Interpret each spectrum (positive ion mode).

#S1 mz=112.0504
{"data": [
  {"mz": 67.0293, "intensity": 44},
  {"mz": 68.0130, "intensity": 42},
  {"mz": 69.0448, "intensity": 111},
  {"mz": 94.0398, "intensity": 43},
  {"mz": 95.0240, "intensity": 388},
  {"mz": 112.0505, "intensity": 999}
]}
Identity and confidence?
Level 2: Cytosine | C4H5N3O | [M+H]+ | N=c1ccnc(O)[nH]1. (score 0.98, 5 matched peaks). RT = 3.1 min.
Peaks: m/z 67.0293 C3H3N2+ loss of CH3NO; m/z 68.0130 C3H2NO+ loss of CH4N2; m/z 69.0448 C3H5N2+ loss of HNCO; m/z 94.0398 C4H4N3+ loss of H2O; m/z 95.0240 C4H3N2O+ loss of NH3; m/z 112.0505 precursor

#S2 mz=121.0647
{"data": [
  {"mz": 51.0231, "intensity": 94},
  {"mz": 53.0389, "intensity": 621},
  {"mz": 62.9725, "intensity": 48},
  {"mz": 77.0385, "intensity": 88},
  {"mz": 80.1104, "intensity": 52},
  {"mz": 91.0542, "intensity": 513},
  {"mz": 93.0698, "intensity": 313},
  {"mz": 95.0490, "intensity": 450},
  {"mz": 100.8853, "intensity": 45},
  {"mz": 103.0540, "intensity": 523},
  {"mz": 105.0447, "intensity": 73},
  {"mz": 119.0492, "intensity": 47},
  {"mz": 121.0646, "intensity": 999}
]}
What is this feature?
Ion formula C8H9O+; adduct and structure open. RT = 3.2 min.
Peaks: m/z 51.0231 C4H3+ loss of C4H6O; m/z 53.0389 C4H5+ loss of C4H4O; m/z 77.0385 C6H5+ loss of C2H4O; m/z 91.0542 C7H7+ loss of CH2O; m/z 93.0698 C7H9+ loss of CO; m/z 95.0490 C6H7O+ loss of C2H2; m/z 103.0540 C8H7+ loss of H2O; m/z 121.0646 precursor

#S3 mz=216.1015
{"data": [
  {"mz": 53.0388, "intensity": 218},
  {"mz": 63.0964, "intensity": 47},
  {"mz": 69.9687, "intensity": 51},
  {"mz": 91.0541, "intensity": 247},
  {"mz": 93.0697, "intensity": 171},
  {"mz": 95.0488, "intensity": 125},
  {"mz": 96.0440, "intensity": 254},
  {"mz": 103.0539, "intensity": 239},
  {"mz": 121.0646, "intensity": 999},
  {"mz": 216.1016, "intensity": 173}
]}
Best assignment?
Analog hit: FA 8:2;O amide of tyramine | [M+H-H2O]+ | delta -42.0470 | -C3H6. Ion formula C13H14NO2+. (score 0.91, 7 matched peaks). RT = 3.2 min.
Peaks: m/z 53.0388 C4H5+ loss of C9H9NO2; m/z 91.0541 C7H7+ loss of C6H7NO2; m/z 93.0697 C7H9+ loss of C6H5NO2; m/z 95.0488 C6H7O+ loss of C7H7NO; m/z 96.0440 C5H6NO+ loss of C8H8O; m/z 103.0539 C8H7+ loss of C5H7NO2; m/z 121.0646 C8H9O+ loss of C5H5NO; m/z 216.1016 precursor

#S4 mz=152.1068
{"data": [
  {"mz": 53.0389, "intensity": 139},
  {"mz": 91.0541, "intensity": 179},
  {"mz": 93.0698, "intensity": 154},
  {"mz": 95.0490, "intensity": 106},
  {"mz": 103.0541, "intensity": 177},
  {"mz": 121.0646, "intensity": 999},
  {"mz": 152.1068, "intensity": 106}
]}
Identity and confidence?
Ion formula C9H14NO+; adduct and structure open. RT = 3.3 min.
Peaks: m/z 53.0389 C4H5+ loss of C5H9NO; m/z 91.0541 C7H7+ loss of C2H7NO; m/z 93.0698 C7H9+ loss of C2H5NO; m/z 95.0490 C6H7O+ loss of C3H7N; m/z 103.0541 C8H7+ loss of CH7NO; m/z 121.0646 C8H9O+ loss of CH5N; m/z 152.1068 precursor

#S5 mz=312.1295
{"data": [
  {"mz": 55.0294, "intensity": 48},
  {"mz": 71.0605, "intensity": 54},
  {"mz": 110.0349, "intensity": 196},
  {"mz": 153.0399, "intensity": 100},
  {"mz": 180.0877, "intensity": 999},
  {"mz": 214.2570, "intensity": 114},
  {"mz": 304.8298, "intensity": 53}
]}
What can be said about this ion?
C12H17N5O5, seen as [M+H]+. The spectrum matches N2,N2-Dimethylguanosine, CN(C)c1nc(=O)c2ncn(C3OC(CO)C(O)C3O)c2[nH]1 (MSI level 2). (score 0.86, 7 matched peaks). RT = 3.5 min.
Peaks: m/z 55.0294 C2H3N2+; m/z 71.0605 C3H7N2+; m/z 110.0349 C4H4N3O+; m/z 153.0399 C5H5N4O2+ loss of C7H13NO3; m/z 180.0877 C7H10N5O+ from *n1cnc2c(=O)nc(N(C)C)[nH]c21

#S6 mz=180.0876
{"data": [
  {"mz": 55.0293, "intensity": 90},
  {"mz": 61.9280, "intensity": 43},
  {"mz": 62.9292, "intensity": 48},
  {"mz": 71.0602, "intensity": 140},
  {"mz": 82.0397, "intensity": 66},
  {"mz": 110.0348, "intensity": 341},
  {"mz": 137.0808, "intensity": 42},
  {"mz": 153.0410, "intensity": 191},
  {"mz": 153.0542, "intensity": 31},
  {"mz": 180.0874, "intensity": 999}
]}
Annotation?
C7H10N5O+; most likely C7H9N5O as [M+H]+. No structure assigned. Class: Imidazopyrimidines. RT = 3.5 min.
Ranked candidates for C7H9N5O [M+H]+: CN(C)c1nc2nc[nH]c2c(=O)[nH]1: 27%; none of these: 73%
Peaks: m/z 55.0293 C2H3N2+ loss of C5H7N3O; m/z 71.0602 C3H7N2+ loss of C4H3N3O; m/z 82.0397 C3H4N3+ loss of C4H6N2O; m/z 110.0348 C4H4N3O+ loss of C3H6N2; m/z 180.0874 precursor

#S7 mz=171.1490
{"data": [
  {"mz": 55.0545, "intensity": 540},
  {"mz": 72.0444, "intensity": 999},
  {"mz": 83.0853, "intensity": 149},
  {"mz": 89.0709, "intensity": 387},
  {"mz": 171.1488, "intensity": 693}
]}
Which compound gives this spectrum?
C9H19N2O+; most likely C9H18N2O as [M+H]+. No structure assigned. RT = 3.5 min.
Ranked candidates for C9H18N2O [M+H]+: 3-Cyclohexyl-1,1-dimethylurea, CN(C)C(=O)NC1CCCCC1: 26%; none of these: 74%
Peaks: m/z 55.0545 C4H7+ loss of C5H12N2O; m/z 72.0444 C3H6NO+ loss of C6H13N; m/z 83.0853 C6H11+ loss of C3H8N2O; m/z 89.0709 C3H9N2O+ loss of C6H10; m/z 171.1488 precursor

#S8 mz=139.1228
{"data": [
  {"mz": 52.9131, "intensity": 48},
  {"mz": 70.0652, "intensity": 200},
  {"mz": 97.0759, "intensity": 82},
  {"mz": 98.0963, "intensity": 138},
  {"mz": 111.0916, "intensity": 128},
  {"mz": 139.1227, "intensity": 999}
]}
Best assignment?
Ion formula C8H15N2+; adduct and structure open. RT = 3.6 min.
Peaks: m/z 70.0652 C4H8N+ loss of C4H7N; m/z 97.0759 C5H9N2+ loss of C3H6; m/z 98.0963 C6H12N+ loss of C2H3N; m/z 111.0916 C6H11N2+ loss of C2H4; m/z 139.1227 precursor

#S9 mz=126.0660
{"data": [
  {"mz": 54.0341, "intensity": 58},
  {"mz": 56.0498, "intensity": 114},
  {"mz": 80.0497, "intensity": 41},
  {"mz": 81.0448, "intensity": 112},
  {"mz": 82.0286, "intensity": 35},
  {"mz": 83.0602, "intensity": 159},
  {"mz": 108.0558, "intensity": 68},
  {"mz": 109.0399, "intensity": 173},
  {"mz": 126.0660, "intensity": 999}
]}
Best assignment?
5-methylcytosine, C5H7N3O, [M+H]+, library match (level 2). SMILES Cc1cnc(=O)[nH]c1N. (Diazines). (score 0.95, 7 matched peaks). RT = 3.7 min.
Peaks: m/z 54.0341 C3H4N+ loss of C2H4N2O; m/z 56.0498 C3H6N+ loss of C2H2N2O; m/z 81.0448 C4H5N2+ loss of CH3NO; m/z 82.0286 C4H4NO+ loss of CH4N2; m/z 83.0602 C4H7N2+ loss of HNCO; m/z 108.0558 C5H6N3+ loss of H2O; m/z 109.0399 C5H5N2O+ loss of NH3; m/z 126.0660 precursor

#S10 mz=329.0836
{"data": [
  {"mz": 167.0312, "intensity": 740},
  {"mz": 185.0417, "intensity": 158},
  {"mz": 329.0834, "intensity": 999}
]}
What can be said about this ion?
Ion formula C12H18NaO9+; adduct and structure open. RT = 3.8 min.
Ranked candidates for C12H18O9 [M+Na]+: CC1OC(CO)=C(OC2OC(CO)C(O)C(O)C2O)C1=O: 12%; CC1(O)C(=O)C(OC2OC(CO)C(O)C(O)C2O)=CC1O: 6%; none of these: 82%
Peaks: m/z 167.0312 C6H8NaO4+ loss of C6H10O5; m/z 185.0417 C6H10NaO5+ loss of C6H8O4; m/z 329.0834 precursor

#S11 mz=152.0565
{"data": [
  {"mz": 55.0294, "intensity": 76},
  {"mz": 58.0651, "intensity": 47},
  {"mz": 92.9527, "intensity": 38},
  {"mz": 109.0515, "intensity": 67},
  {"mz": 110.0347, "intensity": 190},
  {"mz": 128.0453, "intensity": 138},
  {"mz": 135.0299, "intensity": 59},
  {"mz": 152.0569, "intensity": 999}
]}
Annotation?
Ion formula C5H6N5O+; adduct and structure open. Class: Imidazopyrimidines. RT = 3.8 min.
Peaks: m/z 55.0294 C2H3N2+ loss of C3H3N3O; m/z 109.0515 C4H5N4+ loss of HNCO; m/z 110.0347 C4H4N3O+ loss of CH2N2; m/z 135.0299 C5H3N4O+ loss of NH3; m/z 152.0569 precursor

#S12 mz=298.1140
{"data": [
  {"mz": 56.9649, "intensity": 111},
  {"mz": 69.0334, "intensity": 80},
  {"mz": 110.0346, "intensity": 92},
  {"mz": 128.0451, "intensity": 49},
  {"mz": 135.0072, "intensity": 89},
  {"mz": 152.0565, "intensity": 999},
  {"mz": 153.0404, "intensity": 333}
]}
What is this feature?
Ion formula C11H16N5O5+; adduct and structure open. RT = 3.8 min.
Peaks: m/z 69.0334 C4H5O+; m/z 110.0346 C4H4N3O+ loss of C7H12N2O4; m/z 128.0451 C4H6N3O2+ loss of C7H10N2O3; m/z 152.0565 C5H6N5O+ loss of C6H10O4; m/z 153.0404 C5H5N4O2+ loss of C6H11NO3

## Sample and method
Acquired on: Q Exactive
Method: positive mode, MS2
Run type: pooled QC
Study: "BeerOmics" Cold Spring Harbor metabolomics course
